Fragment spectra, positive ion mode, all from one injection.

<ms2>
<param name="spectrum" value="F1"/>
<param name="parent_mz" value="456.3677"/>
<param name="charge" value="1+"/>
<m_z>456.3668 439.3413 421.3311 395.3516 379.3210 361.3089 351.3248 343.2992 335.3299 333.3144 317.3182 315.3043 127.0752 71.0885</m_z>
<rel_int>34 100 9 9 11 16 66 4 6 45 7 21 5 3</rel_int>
<label>"C26H50NO5+ precursor" "C26H47O5+ (NH3 lost)" "C26H45O4+ (H2O + NH3 lost)" "C25H47O3+ (CH3NO2 lost)" "C24H43O3+ (C2H7NO2 lost)" "C24H41O2+ (C2H9NO3 lost)" "C23H43O2+ (C3H7NO3 lost)" "" "C23H43O+ (C3H7NO4 lost)" "C23H41O+ (C3H9NO4 lost)" "" "C23H39+ (C3H11NO5 lost)" "C7H11O2+" ""</label>
</ms2>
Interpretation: C26H50NO5+; most likely C26H46O5 as [M+NH4]+. No structure assigned. It comes off at 4.0 min.
Structure candidates for C26H46O5 [M+NH4]+, most likely first: 0.46 CCCCCCCCCCCCCCCCCC=C1CC(CO)(COC(C)=O)OC1=O | 0.54 none of these

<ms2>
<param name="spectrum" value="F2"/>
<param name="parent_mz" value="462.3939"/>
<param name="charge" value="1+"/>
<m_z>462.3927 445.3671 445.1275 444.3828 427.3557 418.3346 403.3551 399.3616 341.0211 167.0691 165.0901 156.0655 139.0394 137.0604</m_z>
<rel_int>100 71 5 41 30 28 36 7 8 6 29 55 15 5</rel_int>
<label>"C29H52NO3+ precursor" "C29H49O3+ (NH3 lost)" "" "C29H50NO2+ (H2O lost)" "C29H47O2+ (H2O + NH3 lost)" "" "" "C28H47O+ (CH5NO2 lost)" "" "" "" "C7H10NO3+" "C7H7O3+" "C8H9O2+"</label>
</ms2>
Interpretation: Composition C29H52NO3+; not identified further. It comes off at 4.0 min.

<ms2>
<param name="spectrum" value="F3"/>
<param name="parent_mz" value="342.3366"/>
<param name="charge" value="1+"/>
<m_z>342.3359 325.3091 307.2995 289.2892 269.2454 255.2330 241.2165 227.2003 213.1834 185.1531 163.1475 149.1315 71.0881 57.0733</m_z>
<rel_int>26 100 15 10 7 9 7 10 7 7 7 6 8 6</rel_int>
<label>"C21H44NO2+ precursor" "C21H41O2+ (NH3 lost)" "C21H39O+ (H2O + NH3 lost)" "C21H37+ (2 H2O + NH3 lost)" "" "C16H31O2+ (C5H13N lost)" "C15H29O2+ (C6H15N lost)" "C14H27O2+ (C7H17N lost)" "" "C11H21O2+ (C10H23N lost)" "C12H19+ (C9H25NO2 lost)" "" "" ""</label>
</ms2>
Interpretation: Composition C21H44NO2+; not identified further. It comes off at 4.0 min.
Structure candidates for C21H40O2 [M+NH4]+, most likely first: 0.10 10-[(1R,2S)-2-octylcyclopropyl]decanoic acid, CCCCCCCCC1CC1CCCCCCCCCC(=O)O | 0.90 none of these

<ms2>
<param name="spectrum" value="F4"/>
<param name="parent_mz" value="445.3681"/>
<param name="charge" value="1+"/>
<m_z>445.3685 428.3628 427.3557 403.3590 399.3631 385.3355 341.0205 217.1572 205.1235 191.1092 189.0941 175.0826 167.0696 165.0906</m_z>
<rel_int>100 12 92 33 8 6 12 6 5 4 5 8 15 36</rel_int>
<label>"C29H49O3+ precursor" "" "C29H47O2+ (H2O lost)" "C27H47O2+ (C2H2O lost)" "C28H47O+ (CH2O2 lost)" "" "" "" "C13H17O2+" "" "" "" "C9H11O3+" "C10H13O2+"</label>
</ms2>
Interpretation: Composition C29H49O3+; not identified further. It comes off at 4.0 min.

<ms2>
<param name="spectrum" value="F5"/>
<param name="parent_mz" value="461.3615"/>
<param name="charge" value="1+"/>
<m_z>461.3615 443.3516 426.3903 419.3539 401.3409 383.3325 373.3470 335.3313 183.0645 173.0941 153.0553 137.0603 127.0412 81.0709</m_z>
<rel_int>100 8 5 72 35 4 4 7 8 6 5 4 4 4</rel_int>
<label>"C29H49O4+ precursor" "C29H47O3+ (H2O lost)" "" "C27H47O3+ (C2H2O lost)" "C27H45O2+ (C2H4O2 lost)" "C27H43O+ (C2H6O3 lost)" "C26H45O+ (C3H4O3 lost)" "C23H43O+ (C6H6O3 lost)" "C9H11O4+" "" "C8H9O3+" "C8H9O2+" "" "C6H9+"</label>
</ms2>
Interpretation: Composition C29H49O4+; not identified further. It comes off at 4.2 min.

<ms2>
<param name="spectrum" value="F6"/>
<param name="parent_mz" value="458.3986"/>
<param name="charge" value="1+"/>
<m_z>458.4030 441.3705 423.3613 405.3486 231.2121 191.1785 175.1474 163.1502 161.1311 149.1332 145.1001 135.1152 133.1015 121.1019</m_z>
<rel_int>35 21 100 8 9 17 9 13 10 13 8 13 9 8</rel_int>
<label>"C30H52NO2+ precursor" "" "C30H47O+ (H2O + NH3 lost)" "" "C17H27+" "" "C13H19+" "" "" "C11H17+" "" "" "C10H13+" "C9H13+"</label>
</ms2>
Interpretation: C30H52NO2+; most likely C30H48O2 as [M+NH4]+. No structure assigned. It comes off at 4.2 min.

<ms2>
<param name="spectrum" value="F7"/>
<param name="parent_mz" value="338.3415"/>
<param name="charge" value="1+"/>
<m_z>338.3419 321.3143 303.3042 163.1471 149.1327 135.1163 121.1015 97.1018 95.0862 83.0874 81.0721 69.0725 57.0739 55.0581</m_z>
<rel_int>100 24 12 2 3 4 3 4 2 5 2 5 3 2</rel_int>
<label>"C22H44NO+ precursor" "C22H41O+ (NH3 lost)" "C22H39+ (H2O + NH3 lost)" "" "C11H17+ (C11H27NO lost)" "C10H15+" "C9H13+" "C7H13+" "C7H11+" "" "" "" "" ""</label>
</ms2>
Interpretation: Composition C22H44NO+; not identified further. Likely class: Fatty Acyls. It comes off at 4.4 min.

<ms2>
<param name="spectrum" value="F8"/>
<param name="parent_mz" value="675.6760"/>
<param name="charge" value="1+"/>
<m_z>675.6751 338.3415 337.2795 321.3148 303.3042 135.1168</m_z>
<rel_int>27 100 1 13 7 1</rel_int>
<label>"C44H87N2O2+ precursor" "C22H44NO+" "" "C22H41O+" "C22H39+" ""</label>
</ms2>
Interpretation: Composition C44H87N2O2+; not identified further. Likely class: Fatty Acyls. It comes off at 4.5 min.

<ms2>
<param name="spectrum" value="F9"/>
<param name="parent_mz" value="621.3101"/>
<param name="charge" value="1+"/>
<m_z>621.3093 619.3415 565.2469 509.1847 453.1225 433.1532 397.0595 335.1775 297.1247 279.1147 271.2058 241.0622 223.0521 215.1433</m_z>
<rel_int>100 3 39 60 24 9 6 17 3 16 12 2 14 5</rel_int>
<label>"C33H51O7P2+ precursor" "" "C29H43O7P2+ (C4H8 lost)" "C25H35O7P2+ (C8H16 lost)" "C21H27O7P2+ (C12H24 lost)" "C19H31O7P2+ (C14H20 lost)" "C17H19O7P2+" "C19H28O3P+" "C15H22O4P+" "C15H20O3P+" "C19H27O+" "" "C11H12O3P+" "C15H19O+"</label>
</ms2>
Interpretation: C33H51O7P2+; most likely C33H50O7P2 as [M+H]+. No structure assigned. Likely class: Benzene and substituted derivatives. It comes off at 4.7 min.
Structure candidates for C33H50O7P2 [M+H]+, most likely first: 0.30 CC(C)(C)c1ccc(OP2OCC3(CO2)COP(=O)(Oc2ccc(C(C)(C)C)cc2C(C)(C)C)OC3)c(C(C)(C)C)c1 | 0.04 CC(C)(C)c1ccc(OP2(=O)OCC3(CO2)COP(=O)(c2ccc(C(C)(C)C)cc2C(C)(C)C)OC3)c(C(C)(C)C)c1 (in silico) | 0.66 none of these

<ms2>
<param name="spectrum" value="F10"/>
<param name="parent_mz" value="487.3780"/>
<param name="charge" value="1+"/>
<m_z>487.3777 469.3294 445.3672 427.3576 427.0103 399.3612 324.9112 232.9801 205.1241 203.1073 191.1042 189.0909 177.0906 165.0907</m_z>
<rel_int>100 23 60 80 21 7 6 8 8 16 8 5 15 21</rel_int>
<label>"C31H51O4+ precursor" "" "C29H49O3+ (C2H2O lost)" "C29H47O2+ (C2H4O2 lost)" "" "C28H47O+ (C3H4O3 lost)" "" "" "" "C13H15O2+" "" "C12H13O2+" "C11H13O2+" "C10H13O2+"</label>
</ms2>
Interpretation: Composition C31H51O4+; not identified further. It comes off at 4.8 min.

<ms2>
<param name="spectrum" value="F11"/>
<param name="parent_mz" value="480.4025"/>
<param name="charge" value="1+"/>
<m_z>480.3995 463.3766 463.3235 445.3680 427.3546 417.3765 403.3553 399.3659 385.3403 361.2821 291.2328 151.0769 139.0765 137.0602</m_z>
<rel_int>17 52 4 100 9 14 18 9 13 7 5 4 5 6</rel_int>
<label>"" "C29H51O4+ (NH3 lost)" "" "C29H49O3+ (H2O + NH3 lost)" "" "" "C27H47O2+ (C2H7NO2 lost)" "" "" "" "C19H31O2+ (C10H23NO2 lost)" "" "C8H11O2+" "C8H9O2+"</label>
</ms2>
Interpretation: C29H54NO4+; most likely C29H50O4 as [M+NH4]+. No structure assigned. It comes off at 4.9 min.
Structure candidates for C29H50O4 [M+NH4]+, most likely first: 0.16 CC1=C(CCC(C)(O)CCCC(C)CCCC(C)CCCC(C)C)C(=O)C2(C)OC2(C)C1=O | 0.15 Alpha-Tocospiro A, CC(=O)C1(O)C(C)=C(C)C(=O)C12CCC(C)(CCCC(C)CCCC(C)CCCC(C)C)O2 | 0.10 CC1=C(C)C(=O)C2(CCC(C)(O)CCCC(C)CCCC(C)CCCC(C)C)OC2(C)C1=O | 0.07 CC1=C2CCC(C)(CCCC(C)CCCC(C)CCCC(C)C)OC23OC3(C)C(C)(O)C1=O | 0.05 CC(=O)C12OC(C)(CCCC(C)CCCC(C)CCCC(C)C)CCC1(O)C(=O)C(C)=C2C | 0.47 none of these

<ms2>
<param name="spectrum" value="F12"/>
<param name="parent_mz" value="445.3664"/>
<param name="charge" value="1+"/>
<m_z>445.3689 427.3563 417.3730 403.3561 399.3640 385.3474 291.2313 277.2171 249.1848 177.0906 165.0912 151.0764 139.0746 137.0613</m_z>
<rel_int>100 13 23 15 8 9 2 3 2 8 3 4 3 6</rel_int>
<label>"C29H49O3+ precursor" "C29H47O2+ (H2O lost)" "C28H49O2+ (CO lost)" "C27H47O2+ (C2H2O lost)" "C28H47O+ (CH2O2 lost)" "C27H45O+ (C2H4O2 lost)" "C19H31O2+ (C10H18O lost)" "C18H29O2+ (C11H20O lost)" "C16H25O2+ (C13H24O lost)" "C11H13O2+" "C10H13O2+" "C9H11O2+" "C8H11O2+" ""</label>
</ms2>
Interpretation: Composition C29H49O3+; not identified further. Likely class: Prenol lipids. It comes off at 4.9 min.

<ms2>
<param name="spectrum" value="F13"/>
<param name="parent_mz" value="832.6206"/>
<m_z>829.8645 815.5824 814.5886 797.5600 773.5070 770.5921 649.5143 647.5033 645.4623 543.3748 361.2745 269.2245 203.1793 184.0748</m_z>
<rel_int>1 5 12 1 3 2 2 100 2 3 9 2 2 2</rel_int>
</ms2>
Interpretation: No confident match or formula. It comes off at 5.1 min.

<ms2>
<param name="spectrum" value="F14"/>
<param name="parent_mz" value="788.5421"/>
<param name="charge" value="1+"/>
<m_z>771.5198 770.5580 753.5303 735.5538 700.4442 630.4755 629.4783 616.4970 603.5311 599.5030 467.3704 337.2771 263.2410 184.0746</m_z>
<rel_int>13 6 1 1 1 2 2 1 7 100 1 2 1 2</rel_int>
<label>"C42H76O10P+ (NH3 lost)" "" "" "" "" "" "" "" "" "C39H67O4+ (C3H12NO6P lost)" "" "" "" ""</label>
</ms2>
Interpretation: PG 36:4, C42H75O10P, [M+NH4]+; phosphatidylglycerol (or its isomer BMP) by its class-specific fragments. It comes off at 5.1 min.

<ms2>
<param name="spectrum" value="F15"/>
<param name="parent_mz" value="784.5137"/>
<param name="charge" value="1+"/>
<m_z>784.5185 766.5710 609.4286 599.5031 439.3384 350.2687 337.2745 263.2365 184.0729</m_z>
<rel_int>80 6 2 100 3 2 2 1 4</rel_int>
<label>"C42H75NO10P+ precursor" "" "" "C39H67O4+ (C3H8NO6P lost)" "" "" "" "" ""</label>
</ms2>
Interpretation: Level 3: PS 36:4 | C42H74NO10P | [M+H]+. It comes off at 5.2 min.

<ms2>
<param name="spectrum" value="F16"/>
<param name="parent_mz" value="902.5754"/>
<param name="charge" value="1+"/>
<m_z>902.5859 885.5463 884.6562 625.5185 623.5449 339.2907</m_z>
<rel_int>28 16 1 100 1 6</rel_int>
<label>"C47H85NO13P+ precursor" "C47H82O13P+ (NH3 lost)" "" "" "" "C21H39O3+"</label>
</ms2>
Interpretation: Level 3: PI 38:5 | C47H81O13P | [M+NH4]+. Sum composition; the individual chains are not resolved. It comes off at 5.4 min.

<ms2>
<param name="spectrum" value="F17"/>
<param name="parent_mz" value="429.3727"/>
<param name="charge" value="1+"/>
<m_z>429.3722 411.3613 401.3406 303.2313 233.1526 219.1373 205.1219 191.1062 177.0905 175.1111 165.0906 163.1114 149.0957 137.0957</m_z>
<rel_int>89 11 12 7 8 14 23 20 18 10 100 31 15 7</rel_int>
<label>"C29H49O2+ precursor" "C29H47O+ (H2O lost)" "C27H45O2+ (C2H4 lost)" "C20H31O2+ (C9H18 lost)" "C15H21O2+ (C14H28 lost)" "C14H19O2+" "C13H17O2+" "C12H15O2+" "C11H13O2+" "C12H15O+" "C10H13O2+" "C11H15O+" "C10H13O+" "C9H13O+"</label>
</ms2>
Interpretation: Composition C29H49O2+; not identified further. Likely class: Prenol lipids. It comes off at 5.4 min.

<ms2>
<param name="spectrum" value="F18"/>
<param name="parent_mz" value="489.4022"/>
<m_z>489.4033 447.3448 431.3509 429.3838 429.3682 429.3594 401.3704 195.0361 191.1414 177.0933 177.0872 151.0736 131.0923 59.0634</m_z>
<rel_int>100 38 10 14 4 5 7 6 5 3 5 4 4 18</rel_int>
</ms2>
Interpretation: Not annotated. It comes off at 5.4 min.

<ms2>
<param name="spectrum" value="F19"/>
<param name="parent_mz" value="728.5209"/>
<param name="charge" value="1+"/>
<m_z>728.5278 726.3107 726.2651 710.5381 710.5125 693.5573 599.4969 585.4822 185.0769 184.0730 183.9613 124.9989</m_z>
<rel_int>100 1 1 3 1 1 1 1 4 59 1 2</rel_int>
<label>"C40H75NO8P+ precursor" "" "" "" "" "" "" "" "" "C5H15NO4P+" "" ""</label>
</ms2>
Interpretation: PC 32:3, C40H74NO8P, [M+H]+; phosphatidylcholine by its class-specific fragments. Sum composition; the individual chains are not resolved. It comes off at 5.5 min.

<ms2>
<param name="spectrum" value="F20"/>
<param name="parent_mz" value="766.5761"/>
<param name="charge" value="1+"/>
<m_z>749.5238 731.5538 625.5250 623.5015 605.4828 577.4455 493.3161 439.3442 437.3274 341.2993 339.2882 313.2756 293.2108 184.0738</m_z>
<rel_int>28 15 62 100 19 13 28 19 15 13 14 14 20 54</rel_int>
<label>"" "" "" "" "" "" "" "" "" "" "C21H39O3+" "C19H37O3+" "C18H29O3+" "C5H15NO4P+"</label>
</ms2>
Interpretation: [M+H]+ of PC O-36:5, C44H80NO7P (rule-based lipid annotation). It comes off at 5.5 min.

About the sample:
Organism listed for the study: Homo sapiens/Rattus norvegicus
Study design: Plasma from obese breast cancer survivors in a clinical weight loss study (low carbohydrate or low fat diet) was profiled by LC-MS, alongside rat plasma and mammary fat pad tissue from a parallel weight loss model.
Method: QTOF positive mode
Project: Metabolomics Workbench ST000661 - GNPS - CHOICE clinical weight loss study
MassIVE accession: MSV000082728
